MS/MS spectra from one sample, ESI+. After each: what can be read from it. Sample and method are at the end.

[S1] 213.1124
  56.9651  4
  57.0702  16 (C4H9+)
  83.0492  13 (C5H7O+)
  85.0648  5 (C5H9O+)
  86.0965  4
  88.0757  3
  97.9914  5
  107.0856  4
  111.0806  2
  116.0020  3
  123.0441  5 (C7H7O2+ (C4H10O2 lost))
  135.0809  2
  139.0391  100 (C7H7O3+ (C4H10O lost))
  139.0751  7 (C8H11O2+ (C3H6O2 lost))
  139.1118  5 (C9H15O+ (C2H2O3 lost))
  140.0441  4
  151.0732  3
  152.0546  5
  153.0910  3
  161.0598  5 (C10H9O2+ (CH8O2 lost))
  163.0754  10 (C10H11O2+ (CH6O2 lost))
  165.0910  3
  167.1066  7 (C10H15O2+ (CH2O2 lost))
  169.0861  4
  170.0813  3
  172.0969  64
  195.1017  32 (C11H15O3+ (H2O lost))
  213.1121  26 (C11H17O4+ (precursor))
C11H17O4+; most likely C11H16O4 as [M+H]+. No structure assigned. Estimated probability 0.98. RT = 201 s

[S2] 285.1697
  69.0336  6 (C4H5O+)
  71.0492  8 (C4H7O+)
  81.0700  7 (C6H9+)
  86.0964  13
  97.0648  6 (C6H9O+)
  109.1012  11 (C8H13+)
  113.0598  10 (C6H9O2+)
  119.0855  7 (C9H11+)
  123.0441  10 (C7H7O2+)
  123.0805  25 (C8H11O+)
  125.0599  7 (C7H9O2+)
  125.0962  14 (C8H13O+)
  128.1071  27
  137.0962  9 (C9H13O+)
  141.0547  6 (C7H9O3+)
  143.0704  14 (C7H11O3+)
  153.0910  10 (C9H13O2+)
  156.1021  7
  165.0910  17 (C10H13O2+)
  181.0859  7 (C10H13O3+)
  183.1017  100 (C10H15O3+)
  197.0810  12 (C10H13O4+ (C5H12O lost))
  203.1432  7 (C14H19O+ (CH6O4 lost))
  207.1380  9 (C13H19O2+ (C2H6O3 lost))
  231.1379  15 (C15H19O2+ (3 H2O lost))
  249.1486  23 (C15H21O3+ (2 H2O lost))
  267.1590  15 (C15H23O4+ (H2O lost))
  285.1692  14 (C15H25O5+ (precursor))
Level 4: C15H25O5+. RT = 201 s

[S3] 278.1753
  67.0544  2 (C5H7+)
  71.0857  1
  81.0699  3 (C6H9+)
  86.0601  5 (C4H8NO+)
  93.0700  1
  95.0856  3 (C7H11+)
  109.1013  1
  112.0758  1
  118.0651  2 (C8H8N+)
  120.0809  1
  130.0652  1
  144.0809  1
  148.0753  1
  149.0234  3 (C8H5O3+)
  151.0731  1
  162.0913  4 (C10H12NO+)
  172.0756  1
  178.0860  1
  190.0862  2
  200.1435  4 (C14H18N+ (C2H6O3 lost))
  217.0863  1
  218.1540  7 (C14H20NO+ (C2H4O2 lost))
  232.1695  4 (C15H22NO+ (CH2O2 lost))
  242.1539  2 (C16H20NO+ (2 H2O lost))
  260.1647  44 (C16H22NO2+ (H2O lost))
  261.0761  2
  261.1689  4
  278.1751  100 (C16H24NO3+ (precursor))
C16H24NO3+; most likely C16H23NO3 as [M+H]+. No structure assigned. Estimated probability 0.75. RT = 203 s

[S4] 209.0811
  69.0336  28 (C4H5O+)
  84.9597  18
  93.0699  4 (C7H9+)
  102.9704  4
  105.0700  9 (C8H9+)
  107.0856  6 (C8H11+)
  120.0807  5
  121.0648  4 (C8H9O+ (C3H4O3 lost))
  123.0441  29 (C7H7O2+ (C4H6O2 lost))
  123.0804  5 (C8H11O+ (C3H2O3 lost))
  133.0649  9 (C9H9O+ (C2H4O3 lost))
  135.0443  8 (C8H7O2+ (C3H6O2 lost))
  135.0805  15 (C9H11O+ (C2H2O3 lost))
  143.9969  9
  149.0598  11 (C9H9O2+ (C2H4O2 lost))
  149.0963  5
  151.0390  11 (C8H7O3+ (C3H6O lost))
  159.0439  4 (C10H7O2+ (CH6O2 lost))
  163.0754  19 (C10H11O2+ (CH2O2 lost))
  163.1232  4
  165.0910  8 (C10H13O2+ (CO2 lost))
  167.0703  15 (C9H11O3+ (C2H2O lost))
  177.0546  7 (C10H9O3+ (CH4O lost))
  181.0856  4 (C10H13O3+ (CO lost))
  185.9878  5
  191.0703  26 (C11H11O3+ (H2O lost))
  191.1064  4
  209.0809  100 (C11H13O4+ (precursor))
Formula only (level 4): ion C11H13O4+; adduct uncertain. RT = 204 s

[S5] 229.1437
  57.0338  13 (C3H5O+)
  59.0495  5 (C3H7O+)
  67.0544  51 (C5H7+)
  69.0701  5 (C5H9+)
  71.0493  4 (C4H7O+)
  81.0700  8 (C6H9+)
  83.0856  7 (C6H11+)
  85.0647  5 (C5H9O+)
  91.0543  3
  93.0701  4 (C7H9+)
  95.0856  9 (C7H11+)
  107.0857  4
  109.1013  100 (C8H13+)
  110.1046  5
  111.0804  5 (C7H11O+)
  119.0855  9 (C9H11+)
  125.0961  3
  133.1014  4 (C10H13+ (C2H8O4 lost))
  137.0962  7 (C9H13O+ (C3H8O3 lost))
  147.1170  6 (C11H15+ (CH6O4 lost))
  151.1118  4
  155.1067  11 (C9H15O2+ (C3H6O2 lost))
  173.1174  40 (C9H17O3+ (C3H4O lost))
  175.1117  4
  193.1225  9 (C12H17O2+ (2 H2O lost))
  211.1328  3
  212.0714  4
  229.1431  63 (C12H21O4+ (precursor))
C12H21O4+; most likely C12H20O4 as [M+H]+. No structure assigned. Estimated probability 0.94. RT = 205 s

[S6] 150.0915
  67.0543  1 (C5H7+ (C4H5NO lost))
  77.9987  1
  79.0543  2 (C6H7+ (C3H5NO lost))
  80.0496  3 (C5H6N+ (C4H6O lost))
  81.0701  1 (C6H9+ (C3H3NO lost))
  83.0491  2 (C5H7O+ (C4H5N lost))
  84.0559  1
  87.0041  11
  91.0542  1 (C7H7+ (C2H5NO lost))
  93.0699  2 (C7H9+ (C2H3NO lost))
  95.0492  2 (C6H7O+ (C3H5N lost))
  95.0857  1 (C7H11+ (C2HNO lost))
  96.0095  1
  105.0336  4 (C7H5O+ (C2H7N lost))
  105.0700  3 (C8H9+ (CH3NO lost))
  106.0652  16 (C7H8N+ (C2H4O lost))
  107.0855  3 (C8H11+ (HNCO lost))
  109.0647  1 (C7H9O+ (C2H3N lost))
  110.0201  4
  113.9637  3
  122.0965  6 (C8H12N+ (CO lost))
  123.0442  2
  123.0805  3 (C8H11O+ (HCN lost))
  131.9745  2
  132.0809  2 (C9H10N+ (H2O lost))
  133.0648  1 (C9H9O+ (NH3 lost))
  133.1014  1
  150.0914  100 (C9H12NO+ (precursor))
Ion formula C9H12NO+; adduct and structure open. Estimated probability 0.99. RT = 206 s

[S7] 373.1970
  72.0809  5 (C4H10N+)
  81.0700  4 (C6H9+)
  84.0808  9 (C5H10N+)
  101.0599  3 (C5H9O2+)
  102.0915  13 (C5H12NO+)
  123.1169  6 (C9H15+)
  129.0548  5 (C6H9O3+)
  146.0816  4 (C6H12NO3+)
  147.0653  5 (C6H11O4+)
  159.0656  3 (C7H11O4+)
  170.0601  5 (C11H8NO+)
  179.1543  3 (C11H19N2+)
  193.1388  6
  200.1281  5 (C10H18NO3+)
  202.1072  3 (C9H16NO4+)
  216.1225  4 (C10H18NO4+)
  217.0853  4
  218.1390  11 (C10H20NO4+)
  225.1600  15 (C12H21N2O2+)
  228.1233  6 (C11H18NO4+)
  246.1337  9 (C11H20NO5+)
  253.1550  8 (C13H21N2O3+)
  265.1591  3
  271.0606  3
  327.1912  3 (C16H27N2O5+ (CH2O2 lost))
  345.2021  21 (C16H29N2O6+ (CO lost))
  355.1901  3
  373.1970  100 (C17H29N2O7+ (precursor))
Ion formula C17H29N2O7+; adduct and structure open. Estimated probability 0.93. RT = 206 s

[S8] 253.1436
  57.0338  11 (C3H5O+)
  81.0700  5 (C6H9+)
  91.0542  7 (C7H7+)
  93.0700  4 (C7H9+)
  105.0700  6 (C8H9+)
  107.0855  7 (C8H11+)
  109.0649  9 (C7H9O+)
  117.0699  22 (C9H9+)
  119.0857  16 (C9H11+)
  133.1013  14 (C10H13+)
  135.0806  15 (C9H11O+)
  145.1012  5 (C11H13+)
  147.1169  6 (C11H15+)
  157.1013  7 (C12H13+ (C2H8O4 lost))
  161.0961  12 (C11H13O+ (C3H8O3 lost))
  163.0754  63 (C10H11O2+ (C4H10O2 lost))
  171.1168  19 (C13H15+ (CH6O4 lost))
  175.1115  8 (C12H15O+ (C2H6O3 lost))
  189.1277  54 (C13H17O+ (CH2O2 + H2O lost))
  199.1120  8 (C14H15O+ (3 H2O lost))
  207.1380  61 (C13H19O2+ (CH2O2 lost))
  212.1283  9
  217.1224  79 (C14H17O2+ (2 H2O lost))
  218.1258  6
  235.1328  100 (C14H19O3+ (H2O lost))
  235.1703  6
  236.1367  10
  253.1412  10 (C14H21O4+ (precursor))
C14H21O4+; most likely C14H20O4 as [M+H]+. No structure assigned. Estimated probability 0.98. RT = 207 s

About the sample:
Organism: Alternaria
Acquired on: Q Exactive
Run details: extract: ethyl acetate; material: fungal culture extract; time: 3 weeks; method: C18 reverse phase, positive ESI, Q Exactive
Data set: Chemical and Genetic Fungal Diversity
Accession: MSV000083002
